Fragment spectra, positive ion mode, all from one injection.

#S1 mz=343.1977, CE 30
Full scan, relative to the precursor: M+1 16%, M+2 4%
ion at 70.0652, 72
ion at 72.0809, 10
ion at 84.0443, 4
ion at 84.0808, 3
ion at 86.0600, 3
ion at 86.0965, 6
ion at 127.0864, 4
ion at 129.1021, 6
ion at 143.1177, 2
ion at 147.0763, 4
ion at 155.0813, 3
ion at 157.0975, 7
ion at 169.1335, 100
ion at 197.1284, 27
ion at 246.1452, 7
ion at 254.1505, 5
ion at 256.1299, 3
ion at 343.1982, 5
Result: Ion C15H27N4O5+, likely [M+H]+ of C15H26N4O5; structure open. Class: Polypeptides. Estimated probability 1.00. RT = 99 s.
Candidates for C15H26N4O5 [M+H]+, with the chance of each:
  0.19 CC(NC(=O)CNC(=O)C(NC(=O)C1CCCN1)C(C)C)C(=O)O (in silico)
  0.81 other

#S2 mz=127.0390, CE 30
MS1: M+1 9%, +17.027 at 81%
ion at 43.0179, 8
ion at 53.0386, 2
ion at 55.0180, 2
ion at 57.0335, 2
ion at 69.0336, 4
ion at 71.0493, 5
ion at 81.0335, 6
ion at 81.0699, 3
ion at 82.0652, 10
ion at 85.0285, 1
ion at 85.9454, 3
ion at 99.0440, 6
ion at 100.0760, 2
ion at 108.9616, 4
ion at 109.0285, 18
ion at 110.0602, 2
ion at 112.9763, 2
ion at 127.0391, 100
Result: Fragment formulas: 109.0285 C6H5O2+, 99.0440 C5H7O2+, 81.0335 C5H5O+, 43.0179 C2H3O+. The ion is C6H7O3+. Estimated probability 1.00. RT = 99 s

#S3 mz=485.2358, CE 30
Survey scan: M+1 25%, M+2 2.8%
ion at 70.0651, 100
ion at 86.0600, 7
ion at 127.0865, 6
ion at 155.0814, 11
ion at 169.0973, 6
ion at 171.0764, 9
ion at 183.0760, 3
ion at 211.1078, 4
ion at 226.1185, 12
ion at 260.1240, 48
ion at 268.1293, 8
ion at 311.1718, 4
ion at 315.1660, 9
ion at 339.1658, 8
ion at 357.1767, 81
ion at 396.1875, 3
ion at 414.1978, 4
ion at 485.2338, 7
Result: Ion C20H33N6O8+, likely [M+H]+ of C20H32N6O8; structure open. Class: Polypeptides. Estimated probability 0.96. RT = 97 s

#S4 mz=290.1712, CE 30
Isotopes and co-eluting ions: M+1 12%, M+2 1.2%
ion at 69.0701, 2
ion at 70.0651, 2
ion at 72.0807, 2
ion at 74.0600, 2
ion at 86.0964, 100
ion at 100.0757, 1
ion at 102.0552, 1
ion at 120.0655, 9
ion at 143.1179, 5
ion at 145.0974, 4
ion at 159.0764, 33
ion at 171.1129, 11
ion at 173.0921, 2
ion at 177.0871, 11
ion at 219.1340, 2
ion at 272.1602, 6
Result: Main product ions: 272.1602 C12H22N3O4+, 177.0871 C6H13N2O4+, 171.1129 C8H15N2O2+, 159.0764 C6H11N2O3+, 143.1179 C7H15N2O+, 86.0964 C5H12N+. Level 3: related to the [M+H]+ ion of Leu-Glu, CC(C)CC(N)C(=O)NC(CCC(=O)O)C(=O)O, with +CH3N (+29.0265 Da). Ion C12H24N3O5+, neutral C12H23N3O5. The scaffold is a hypothesis. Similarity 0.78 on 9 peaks. RT = 108 s

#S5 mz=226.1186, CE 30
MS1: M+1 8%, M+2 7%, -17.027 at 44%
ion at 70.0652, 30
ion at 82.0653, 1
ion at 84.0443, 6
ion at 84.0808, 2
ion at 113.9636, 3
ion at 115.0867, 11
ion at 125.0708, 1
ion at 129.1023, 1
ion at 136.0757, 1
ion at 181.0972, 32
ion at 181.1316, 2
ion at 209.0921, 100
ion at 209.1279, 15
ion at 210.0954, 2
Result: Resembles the [M+H]+ spectrum of PyroGlu-Pro (O=C1CCC(C(=O)N2CCCC2C(=O)O)N1, m/z 227.1026); the precursor differs by +HN -O. Formula C10H15N3O3, [M+H]+. The scaffold is a hypothesis. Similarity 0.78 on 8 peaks. RT = 94 s

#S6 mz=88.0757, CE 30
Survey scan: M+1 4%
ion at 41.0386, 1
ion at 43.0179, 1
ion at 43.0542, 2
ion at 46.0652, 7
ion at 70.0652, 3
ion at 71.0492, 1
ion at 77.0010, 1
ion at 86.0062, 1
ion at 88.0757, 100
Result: Ion C4H10NO+, likely [M+H]+ of C4H9NO; structure open. Estimated probability 0.96. RT = 94 s.
Candidates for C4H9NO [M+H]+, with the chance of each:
  0.17 Dimethylacetamide, CC(=O)N(C)C
  0.05 N-ethylacetamide, CCNC(C)=O
  0.03 Isobutyramide, CC(C)C(N)=O
  0.75 other

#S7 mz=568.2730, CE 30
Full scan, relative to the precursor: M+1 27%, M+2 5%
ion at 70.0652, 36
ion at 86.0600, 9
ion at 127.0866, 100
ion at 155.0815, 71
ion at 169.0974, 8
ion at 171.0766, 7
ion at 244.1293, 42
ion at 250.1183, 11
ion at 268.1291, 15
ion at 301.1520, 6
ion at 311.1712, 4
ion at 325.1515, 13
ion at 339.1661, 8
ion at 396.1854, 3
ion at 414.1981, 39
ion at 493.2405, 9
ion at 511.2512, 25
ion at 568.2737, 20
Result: Fragments: 511.2512 C22H35N6O8+, 414.1981 C17H28N5O7+, 244.1293 C10H18N3O4+, 155.0815 C7H11N2O2+, 127.0866 C6H11N2O+, 70.0652 C4H8N+. Ion C24H38N7O9+, likely [M+H]+ of C24H37N7O9; structure open. Class: Polypeptides. Estimated probability 0.95. RT = 111 s

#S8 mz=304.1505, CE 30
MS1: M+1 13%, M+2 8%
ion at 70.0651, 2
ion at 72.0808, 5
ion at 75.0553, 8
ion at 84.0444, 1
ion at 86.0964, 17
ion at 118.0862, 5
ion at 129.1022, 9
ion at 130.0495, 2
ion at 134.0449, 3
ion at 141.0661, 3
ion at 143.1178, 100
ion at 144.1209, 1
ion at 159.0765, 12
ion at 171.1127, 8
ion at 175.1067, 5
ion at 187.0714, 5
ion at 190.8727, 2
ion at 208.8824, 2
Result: Ion C12H22N3O6+, likely [M+H]+ of C12H21N3O6; structure open. Estimated probability 0.98. RT = 96 s.
Candidates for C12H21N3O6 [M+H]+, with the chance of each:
  0.09 Gly-Ile-Asp, CCC(C)C(NC(=O)CN)C(=O)NC(CC(=O)O)C(=O)O
  0.04 Gly-Leu-Asp, CC(C)CC(NC(=O)CN)C(=O)NC(CC(=O)O)C(=O)O
  0.87 other

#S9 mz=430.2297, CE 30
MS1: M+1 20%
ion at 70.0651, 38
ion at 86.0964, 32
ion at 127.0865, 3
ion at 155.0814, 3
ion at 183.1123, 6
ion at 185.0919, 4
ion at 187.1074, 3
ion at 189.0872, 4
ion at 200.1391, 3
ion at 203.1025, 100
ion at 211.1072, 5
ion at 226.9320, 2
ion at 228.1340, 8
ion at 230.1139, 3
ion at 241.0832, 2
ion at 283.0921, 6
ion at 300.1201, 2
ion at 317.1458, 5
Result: Ion C18H32N5O7+, likely [M+H]+ of C18H31N5O7; structure open. Class: Polypeptides. Estimated probability 0.99. RT = 92 s.
Candidates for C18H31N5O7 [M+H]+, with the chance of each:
  0.14 CCC(C)C(N)C(=O)NC(CC(N)=O)C(=O)N1CCCC1C(=O)NC(CO)C(=O)O (in silico)
  0.86 other

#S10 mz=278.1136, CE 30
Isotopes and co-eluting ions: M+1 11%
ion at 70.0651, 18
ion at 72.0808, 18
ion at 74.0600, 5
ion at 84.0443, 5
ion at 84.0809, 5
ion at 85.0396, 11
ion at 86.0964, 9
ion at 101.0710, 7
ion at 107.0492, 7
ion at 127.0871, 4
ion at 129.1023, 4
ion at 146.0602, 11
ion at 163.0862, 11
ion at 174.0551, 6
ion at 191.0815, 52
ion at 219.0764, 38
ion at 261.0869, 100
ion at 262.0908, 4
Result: Ion C13H16N3O4+, likely [M+H]+ of C13H15N3O4; structure open. Class: Carboxylic acids and derivatives. Estimated probability 0.94. RT = 113 s.
Candidates, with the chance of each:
  0.20 NC(=O)CC1NC(=O)C(Cc2ccc(O)cc2)NC1=O as [M+H]+ (in silico)
  0.04 CC(=O)N1CC(=O)NC(=Cc2ccc(O)cc2)C1=O as [M+NH4]+
  0.76 other

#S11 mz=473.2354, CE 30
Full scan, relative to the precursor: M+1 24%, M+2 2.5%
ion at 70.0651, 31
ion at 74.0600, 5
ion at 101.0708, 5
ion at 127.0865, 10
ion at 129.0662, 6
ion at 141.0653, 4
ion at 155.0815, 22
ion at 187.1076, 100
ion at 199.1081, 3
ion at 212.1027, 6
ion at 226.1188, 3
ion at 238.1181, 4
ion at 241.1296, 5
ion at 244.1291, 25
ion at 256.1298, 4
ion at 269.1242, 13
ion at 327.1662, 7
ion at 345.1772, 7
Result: Peaks explained: 244.1291 C10H18N3O4+, 187.1076 C8H15N2O3+, 70.0651 C4H8N+. Ion C19H33N6O8+, likely [M+H]+ of C19H32N6O8; structure open. Class: Polypeptides. Estimated probability 0.95. RT = 88 s

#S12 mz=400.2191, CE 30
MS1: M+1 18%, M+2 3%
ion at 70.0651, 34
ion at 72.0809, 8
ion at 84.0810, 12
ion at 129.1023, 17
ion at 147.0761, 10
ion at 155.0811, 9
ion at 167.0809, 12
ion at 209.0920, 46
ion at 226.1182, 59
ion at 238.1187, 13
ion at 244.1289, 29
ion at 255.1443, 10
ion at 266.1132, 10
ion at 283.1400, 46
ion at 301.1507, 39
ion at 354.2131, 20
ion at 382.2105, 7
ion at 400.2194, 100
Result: Main product ions: 301.1507 C12H21N4O5+, 283.1400 C12H19N4O4+, 244.1289 C10H18N3O4+, 226.1182 C10H16N3O3+, 209.0920 C10H13N2O3+, 70.0651 C4H8N+. Ion C17H30N5O6+, likely [M+H]+ of C17H29N5O6; structure open. Estimated probability 0.99. RT = 92 s

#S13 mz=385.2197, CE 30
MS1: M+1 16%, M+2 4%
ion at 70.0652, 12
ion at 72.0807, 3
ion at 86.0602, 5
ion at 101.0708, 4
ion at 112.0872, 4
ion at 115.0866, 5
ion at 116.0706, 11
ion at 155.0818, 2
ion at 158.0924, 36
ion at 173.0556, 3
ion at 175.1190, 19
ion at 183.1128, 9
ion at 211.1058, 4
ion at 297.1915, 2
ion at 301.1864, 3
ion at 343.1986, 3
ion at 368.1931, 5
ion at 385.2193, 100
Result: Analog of Pyroglutamylisoleucylarginine (CCC(C)C(NC(=O)C1CCC(=O)N1)C(=O)NC(CCCN=C(N)N)C(=O)O); mass difference -14.0157, -CH2. Likely C16H28N6O5, observed as [M+H]+. The link is tentative. RT = 98 s

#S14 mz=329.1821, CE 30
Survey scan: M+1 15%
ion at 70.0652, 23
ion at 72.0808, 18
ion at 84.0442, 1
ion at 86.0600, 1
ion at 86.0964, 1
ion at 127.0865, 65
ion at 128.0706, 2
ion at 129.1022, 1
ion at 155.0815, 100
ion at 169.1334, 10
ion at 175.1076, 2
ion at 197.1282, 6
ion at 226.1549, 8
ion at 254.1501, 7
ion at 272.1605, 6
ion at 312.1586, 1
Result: Main product ions: 155.0815 C7H11N2O2+, 127.0865 C6H11N2O+, 70.0652 C4H8N+. Ion C14H25N4O5+, likely [M+H]+ of C14H24N4O5; structure open. Class: Polypeptides. Estimated probability 1.00. RT = 108 s.
Candidates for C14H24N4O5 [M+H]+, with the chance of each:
  0.20 CC(C)C(NC(=O)C1CCCN1C(=O)CN)C(=O)NCC(=O)O (in silico)
  0.80 other

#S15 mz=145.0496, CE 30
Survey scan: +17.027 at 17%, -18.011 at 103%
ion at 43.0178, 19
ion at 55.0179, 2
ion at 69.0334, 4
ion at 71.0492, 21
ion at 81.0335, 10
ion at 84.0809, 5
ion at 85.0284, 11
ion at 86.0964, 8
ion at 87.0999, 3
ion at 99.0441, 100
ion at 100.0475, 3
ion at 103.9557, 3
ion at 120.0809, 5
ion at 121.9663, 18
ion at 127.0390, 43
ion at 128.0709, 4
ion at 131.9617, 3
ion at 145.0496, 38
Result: The ion is C6H9O4+. Estimated probability 1.00. RT = 103 s

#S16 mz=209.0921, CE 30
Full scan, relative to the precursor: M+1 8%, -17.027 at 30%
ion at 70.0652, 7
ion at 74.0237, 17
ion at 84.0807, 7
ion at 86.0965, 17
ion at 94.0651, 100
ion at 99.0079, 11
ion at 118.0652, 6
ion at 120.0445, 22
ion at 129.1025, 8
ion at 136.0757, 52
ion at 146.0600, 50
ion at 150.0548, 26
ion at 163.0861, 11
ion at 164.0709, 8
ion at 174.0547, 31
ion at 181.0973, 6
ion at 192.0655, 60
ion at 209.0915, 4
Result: Kynurenine, C10H12N2O3, [M+H]+, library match (level 2). SMILES Nc1ccccc1C(=O)CC(N)C(=O)O. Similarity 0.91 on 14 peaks. RT = 115 s

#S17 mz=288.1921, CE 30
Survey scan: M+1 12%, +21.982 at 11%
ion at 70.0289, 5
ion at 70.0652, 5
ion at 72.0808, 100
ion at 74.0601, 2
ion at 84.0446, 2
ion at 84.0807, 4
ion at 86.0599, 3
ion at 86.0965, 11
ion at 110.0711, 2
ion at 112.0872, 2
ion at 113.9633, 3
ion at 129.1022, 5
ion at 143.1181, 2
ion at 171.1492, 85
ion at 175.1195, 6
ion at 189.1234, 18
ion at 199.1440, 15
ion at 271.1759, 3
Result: Ion C13H26N3O4+, likely [M+H]+ of C13H25N3O4; structure open. Estimated probability 0.97. RT = 112 s.
Candidates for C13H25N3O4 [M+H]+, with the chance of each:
  0.27 Val-Val-Ala, CC(NC(=O)C(NC(=O)C(N)C(C)C)C(C)C)C(=O)O
  0.07 Val-Ala-Val, CC(NC(=O)C(N)C(C)C)C(=O)NC(C(=O)O)C(C)C
  0.66 other

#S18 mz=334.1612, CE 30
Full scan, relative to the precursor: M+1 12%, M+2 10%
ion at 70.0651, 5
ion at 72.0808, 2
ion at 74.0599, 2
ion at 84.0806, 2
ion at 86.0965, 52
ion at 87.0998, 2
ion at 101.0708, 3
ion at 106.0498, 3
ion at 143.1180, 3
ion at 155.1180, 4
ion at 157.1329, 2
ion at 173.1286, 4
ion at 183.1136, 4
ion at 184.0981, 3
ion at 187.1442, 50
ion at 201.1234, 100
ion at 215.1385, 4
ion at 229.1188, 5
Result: Main product ions: 201.1234 C9H17N2O3+, 86.0965 C5H12N+. Ion C13H24N3O7+, likely [M+H]+ of C13H23N3O7; structure open. Estimated probability 0.95. RT = 115 s

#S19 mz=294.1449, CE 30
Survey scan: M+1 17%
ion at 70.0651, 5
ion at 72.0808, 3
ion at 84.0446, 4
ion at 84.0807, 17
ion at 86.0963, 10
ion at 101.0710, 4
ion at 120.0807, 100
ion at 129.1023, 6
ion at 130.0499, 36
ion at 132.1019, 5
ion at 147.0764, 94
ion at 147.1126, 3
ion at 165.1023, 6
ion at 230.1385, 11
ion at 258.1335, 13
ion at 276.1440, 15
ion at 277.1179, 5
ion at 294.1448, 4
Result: Assigned ions: 147.0764 C5H11N2O3+, 120.0807 C8H10N+. Tentative: Phe-Gln (C14H19N3O4, [M+H]+), NC(=O)CCC(NC(=O)C(N)Cc1ccccc1)C(=O)O, or a close isomer. Compound class: Organic acids and derivatives > Carboxylic acids and derivatives. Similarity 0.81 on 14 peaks. RT = 97 s

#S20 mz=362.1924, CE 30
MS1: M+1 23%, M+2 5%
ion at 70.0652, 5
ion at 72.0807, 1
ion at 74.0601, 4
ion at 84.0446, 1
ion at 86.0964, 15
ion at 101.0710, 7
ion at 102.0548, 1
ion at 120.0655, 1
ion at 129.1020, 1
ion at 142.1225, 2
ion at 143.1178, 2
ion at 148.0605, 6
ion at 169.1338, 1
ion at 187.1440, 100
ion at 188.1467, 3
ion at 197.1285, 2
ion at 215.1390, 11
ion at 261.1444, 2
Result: Fragment formulas: 187.1440 C9H19N2O2+, 86.0964 C5H12N+. Ion C15H28N3O7+, likely [M+H]+ of C15H27N3O7; structure open. Estimated probability 1.00. RT = 115 s

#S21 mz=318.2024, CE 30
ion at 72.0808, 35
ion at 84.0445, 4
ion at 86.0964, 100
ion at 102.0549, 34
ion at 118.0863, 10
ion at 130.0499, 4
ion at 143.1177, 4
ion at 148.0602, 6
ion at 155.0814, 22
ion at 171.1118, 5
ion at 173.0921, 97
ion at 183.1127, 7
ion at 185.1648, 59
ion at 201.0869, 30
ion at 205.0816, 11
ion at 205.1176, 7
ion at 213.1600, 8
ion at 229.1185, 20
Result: Ion C14H28N3O5+, likely [M+H]+ of C14H27N3O5; structure open. Estimated probability 0.99. RT = 114 s

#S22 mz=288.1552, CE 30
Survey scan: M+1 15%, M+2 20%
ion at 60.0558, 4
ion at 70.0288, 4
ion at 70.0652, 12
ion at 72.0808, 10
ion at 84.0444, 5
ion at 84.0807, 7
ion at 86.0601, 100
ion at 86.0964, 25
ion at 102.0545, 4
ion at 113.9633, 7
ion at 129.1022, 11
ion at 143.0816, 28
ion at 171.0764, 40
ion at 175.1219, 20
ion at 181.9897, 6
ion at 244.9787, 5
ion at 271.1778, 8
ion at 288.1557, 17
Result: Assigned ions: 171.0764 C7H11N2O3+, 143.0816 C6H11N2O2+, 86.0601 C4H8NO+. Tentative composition C12H22N3O5+. Class: Carboxylic acids and derivatives. Estimated probability 0.89. RT = 98 s

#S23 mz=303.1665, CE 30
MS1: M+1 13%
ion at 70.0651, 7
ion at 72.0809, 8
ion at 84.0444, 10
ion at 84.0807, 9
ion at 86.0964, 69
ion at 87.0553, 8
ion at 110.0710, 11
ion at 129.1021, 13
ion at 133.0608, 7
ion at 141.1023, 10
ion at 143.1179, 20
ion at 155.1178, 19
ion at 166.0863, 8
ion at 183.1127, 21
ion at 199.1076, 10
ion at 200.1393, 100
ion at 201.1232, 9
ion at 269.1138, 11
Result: Ion C12H23N4O5+, likely [M+H]+ of C12H22N4O5; structure open. Class: Polypeptides. Estimated probability 0.96. RT = 110 s

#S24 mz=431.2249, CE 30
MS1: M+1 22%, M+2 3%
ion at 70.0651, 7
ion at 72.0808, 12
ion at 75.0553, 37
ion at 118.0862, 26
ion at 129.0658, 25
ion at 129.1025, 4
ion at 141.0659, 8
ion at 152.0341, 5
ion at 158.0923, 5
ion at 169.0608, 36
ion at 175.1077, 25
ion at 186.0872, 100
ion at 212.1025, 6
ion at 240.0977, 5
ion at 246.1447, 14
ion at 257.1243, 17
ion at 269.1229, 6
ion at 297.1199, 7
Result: Ion C17H31N6O7+, likely [M+H]+ of C17H30N6O7; structure open. Estimated probability 0.95. RT = 117 s.
Candidates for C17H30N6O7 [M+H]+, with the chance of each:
  0.12 CC(NC(=O)C(CCC(N)=O)NC(=O)CN)C(=O)NCC(=O)NC(C(=O)O)C(C)C (in silico)
  0.03 CC(NC(=O)CN)C(=O)NCC(=O)NC(C)C(=O)NCC(=O)NC(C(=O)O)C(C)C
  0.85 other

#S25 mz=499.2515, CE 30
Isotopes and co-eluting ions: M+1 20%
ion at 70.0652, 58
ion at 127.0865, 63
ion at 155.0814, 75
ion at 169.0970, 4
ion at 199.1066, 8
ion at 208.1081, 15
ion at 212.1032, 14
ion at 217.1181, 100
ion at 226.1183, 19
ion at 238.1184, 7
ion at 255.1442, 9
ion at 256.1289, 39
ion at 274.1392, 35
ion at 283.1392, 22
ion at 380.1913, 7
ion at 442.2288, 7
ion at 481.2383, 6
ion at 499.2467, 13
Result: Ion C21H35N6O8+, likely [M+H]+ of C21H34N6O8; structure open. Estimated probability 0.99. RT = 111 s.
Candidates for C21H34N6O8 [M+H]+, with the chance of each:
  0.11 CC(NC(=O)C1CCCN1C(=O)CN)C(=O)NCC(=O)N1CCCC1C(=O)NC(C(=O)O)C(C)O (in silico)
  0.89 other

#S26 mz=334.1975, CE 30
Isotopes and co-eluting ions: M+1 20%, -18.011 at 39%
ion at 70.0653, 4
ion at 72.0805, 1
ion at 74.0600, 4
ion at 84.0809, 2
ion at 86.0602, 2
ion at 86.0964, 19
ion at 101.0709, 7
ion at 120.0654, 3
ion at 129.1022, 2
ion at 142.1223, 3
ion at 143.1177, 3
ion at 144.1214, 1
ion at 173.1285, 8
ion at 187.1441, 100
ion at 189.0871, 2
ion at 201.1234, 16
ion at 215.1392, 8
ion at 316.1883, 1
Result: Main product ions: 187.1441 C9H19N2O2+, 86.0964 C5H12N+. Ion C14H28N3O6+, likely [M+H]+ of C14H27N3O6; structure open. Class: Polypeptides. Estimated probability 0.97. RT = 113 s.
Candidates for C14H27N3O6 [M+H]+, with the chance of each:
  0.19 Thr-Leu-Thr, CC(C)CC(NC(=O)C(N)C(C)O)C(=O)NC(C(=O)O)C(C)O
  0.11 Thr-Ile-Thr, CCC(C)C(NC(=O)C(N)C(C)O)C(=O)NC(C(=O)O)C(C)O
  0.70 other

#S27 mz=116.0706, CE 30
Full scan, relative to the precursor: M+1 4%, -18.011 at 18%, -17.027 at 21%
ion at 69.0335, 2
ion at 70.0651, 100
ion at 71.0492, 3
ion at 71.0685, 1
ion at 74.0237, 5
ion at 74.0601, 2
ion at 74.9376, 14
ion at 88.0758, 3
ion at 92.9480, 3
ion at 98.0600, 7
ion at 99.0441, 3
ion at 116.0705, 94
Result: The ion is C5H10NO2+. Class: Carboxylic acids and derivatives. Estimated probability 1.00. RT = 85 s

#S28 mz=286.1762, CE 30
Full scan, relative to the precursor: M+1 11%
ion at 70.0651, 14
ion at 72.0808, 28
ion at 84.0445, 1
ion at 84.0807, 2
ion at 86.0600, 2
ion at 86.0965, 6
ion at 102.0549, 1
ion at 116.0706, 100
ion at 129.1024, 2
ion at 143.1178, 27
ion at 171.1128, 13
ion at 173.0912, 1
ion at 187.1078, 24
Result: Ion C13H24N3O4+, likely [M+H]+ of C13H23N3O4; structure open. Estimated probability 0.99. RT = 115 s.
Candidates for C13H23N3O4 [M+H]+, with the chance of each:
  0.51 Ala-Val-Pro, CC(N)C(=O)NC(C(=O)N1CCCC1C(=O)O)C(C)C
  0.04 Val-Ala-Pro, CC(NC(=O)C(N)C(C)C)C(=O)N1CCCC1C(=O)O
  0.04 CC(C)CC(N)C(=O)NCC(=O)N1CCCC1C(=O)O
  0.41 other

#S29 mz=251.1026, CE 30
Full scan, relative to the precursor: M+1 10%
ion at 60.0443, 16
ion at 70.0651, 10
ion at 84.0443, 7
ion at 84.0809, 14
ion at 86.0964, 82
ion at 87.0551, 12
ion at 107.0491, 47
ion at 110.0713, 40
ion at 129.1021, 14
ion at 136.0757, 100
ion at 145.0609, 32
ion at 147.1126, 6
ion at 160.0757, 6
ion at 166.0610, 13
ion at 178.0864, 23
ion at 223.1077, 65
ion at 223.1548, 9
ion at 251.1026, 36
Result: The ion is C12H15N2O4+. Class: Carboxylic acids and derivatives. Estimated probability 0.99. RT = 98 s

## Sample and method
Source: Lacticaseibacillus casei
Mass spectrometer: Thermo Orbitrap Exploris 120
Dose: 1.5 mM
Genotype: wild type
Method: positive ion mode, reversed phase
Time: 2 hours
Treatment: hydrogen peroxide oxidative stress
Material: bacterial cells
Medium: MRS
Data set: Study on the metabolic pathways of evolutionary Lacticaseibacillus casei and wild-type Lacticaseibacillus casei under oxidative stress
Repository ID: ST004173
